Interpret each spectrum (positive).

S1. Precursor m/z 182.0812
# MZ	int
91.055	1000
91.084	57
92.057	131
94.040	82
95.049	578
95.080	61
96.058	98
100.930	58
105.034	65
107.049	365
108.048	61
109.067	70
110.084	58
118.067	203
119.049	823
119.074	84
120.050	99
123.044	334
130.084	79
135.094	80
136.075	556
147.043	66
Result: Losses: CH2O2 (formic acid (or H2O + CO)) to 136.075, C2H5NO2 (glycine) to 107.049. Characteristic ions: 136.075 tyrosine immonium, 107.049 hydroxybenzyl, 91.055 benzyl/tropylium. Formula C9H11NO3, ion [M+H]+. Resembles Tyrosine (NC(Cc1ccc(O)cc1)C(=O)O) but not peak for peak; possibly an isomer. The spectrum does not separate it from 3-Hydroxyphenylalanine (NC(Cc1cccc(O)c1)C(=O)O). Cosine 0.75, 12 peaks. Eluted at 41 s.

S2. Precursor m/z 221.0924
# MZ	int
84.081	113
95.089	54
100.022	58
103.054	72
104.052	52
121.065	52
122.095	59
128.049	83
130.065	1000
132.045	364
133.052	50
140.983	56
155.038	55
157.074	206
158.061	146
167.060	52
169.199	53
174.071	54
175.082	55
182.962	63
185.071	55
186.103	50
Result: Fragment formulas: 158.061 C10H8NO+, 132.045 C8H6NO+, 130.065 C9H8N+, 84.081 C5H10N+. Likely formula C11H12N2O3 ([M+H]+, ion C11H13N2O3+). Estimated probability 0.98. Eluted at 48 s.
Possible structures for C11H12N2O3 [M+H]+ (probability): Oxindolylalanine, NC(CC1C(=O)Nc2ccccc21)C(=O)O, p=24% | O=C(O)C1CC2(O)c3ccccc3NC2N1, p=14% | O=CC1CC2(O)c3ccccc3NC2(O)N1, p=12% | O=C(O)C1CNC2Nc3ccccc3C21O, p=5% | O=CNCCC1(O)C(=O)Nc2ccccc21 (in silico), p=3% | something else, p=42%

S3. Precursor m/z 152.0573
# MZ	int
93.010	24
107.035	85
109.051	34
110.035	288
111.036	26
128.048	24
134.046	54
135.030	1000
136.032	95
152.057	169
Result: The precursor loses H3N (ammonia) to 135.030, H2O (water) to 134.046. [M+H]+, C5H5N5O, Nc1nc(=O)c2[nH]cnc2[nH]1, guanine [level 2] Could also be Isoguanine (Nc1nc(=O)[nH]c2nc[nH]c12). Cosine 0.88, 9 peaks. Eluted at 81 s.

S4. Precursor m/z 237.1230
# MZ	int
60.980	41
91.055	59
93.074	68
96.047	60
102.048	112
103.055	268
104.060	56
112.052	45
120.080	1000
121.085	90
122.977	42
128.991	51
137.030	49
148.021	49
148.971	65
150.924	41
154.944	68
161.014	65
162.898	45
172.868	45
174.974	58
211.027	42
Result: Peaks explained: 103.055 C8H7+, 91.055 C7H7+. Likely formula C12H16N2O3 ([M+H]+, ion C12H17N2O3+). Likely class: Carboxylic acids and derivatives. Estimated probability 0.97. Eluted at 151 s.

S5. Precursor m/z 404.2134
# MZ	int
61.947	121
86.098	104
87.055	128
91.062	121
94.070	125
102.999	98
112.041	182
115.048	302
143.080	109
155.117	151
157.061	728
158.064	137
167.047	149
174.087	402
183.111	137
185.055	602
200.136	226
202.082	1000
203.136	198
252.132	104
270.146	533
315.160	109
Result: Likely formula C16H29N5O7 ([M+H]+, ion C16H30N5O7+). Estimated probability 0.93. Eluted at 156 s.
Possible structures for C16H29N5O7 [M+H]+ (probability): CC(C)CC(NC(=O)C(CC(N)=O)NC(=O)C(N)CO)C(=O)NC(C)C(=O)O (in silico), p=12% | CCC(C)C(NC(=O)C(CC(N)=O)NC(=O)C(N)CO)C(=O)NC(C)C(=O)O (in silico), p=4% | something else, p=84%

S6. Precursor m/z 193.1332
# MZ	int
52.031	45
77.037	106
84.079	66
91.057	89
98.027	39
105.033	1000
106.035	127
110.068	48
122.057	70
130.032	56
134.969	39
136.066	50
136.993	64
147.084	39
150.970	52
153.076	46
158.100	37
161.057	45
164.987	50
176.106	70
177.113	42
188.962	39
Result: Likely formula C11H16N2O ([M+H]+, ion C11H17N2O+). Estimated probability 0.96. Eluted at 181 s.
Possible structures for C11H16N2O [M+H]+ (probability): Aminobutyl benzamide, NCCCCNC(=O)c1ccccc1, p=13% | something else, p=87%

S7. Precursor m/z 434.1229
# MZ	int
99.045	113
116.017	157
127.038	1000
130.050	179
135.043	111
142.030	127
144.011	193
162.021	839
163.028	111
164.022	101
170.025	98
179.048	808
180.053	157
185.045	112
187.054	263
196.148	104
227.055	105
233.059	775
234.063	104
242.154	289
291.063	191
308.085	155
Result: Likely formula C16H23N3O9S ([M+H]+, ion C16H24N3O9S+). Estimated probability 0.93. Eluted at 191 s.

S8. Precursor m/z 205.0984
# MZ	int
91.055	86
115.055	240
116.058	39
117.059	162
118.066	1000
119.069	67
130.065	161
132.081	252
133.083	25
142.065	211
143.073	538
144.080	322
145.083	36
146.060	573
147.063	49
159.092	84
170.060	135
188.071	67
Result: Fragments: 146.060 C9H8NO+, 144.080 C10H10N+, 142.065 C10H8N+, 132.081 C9H10N+, 118.066 C8H8N+, 115.055 C9H7+. C11H12N2O2, seen as [M+H]+. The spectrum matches Tryptophan, NC(Cc1c[nH]c2ccccc12)C(=O)O (MSI level 2). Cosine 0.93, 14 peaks. Eluted at 196 s.

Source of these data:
Source: Solanum tuberosum
MS platform: maXis Impact
Study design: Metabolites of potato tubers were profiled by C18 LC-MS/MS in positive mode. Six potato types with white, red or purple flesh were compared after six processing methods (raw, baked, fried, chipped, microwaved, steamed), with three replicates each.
Flesh color: White
Material: potato tuber
Treatment: Baked
Strain: Russet Burbank
Method: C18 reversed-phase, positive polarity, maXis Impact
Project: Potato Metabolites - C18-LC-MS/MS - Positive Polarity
Tags: Potato metabolites
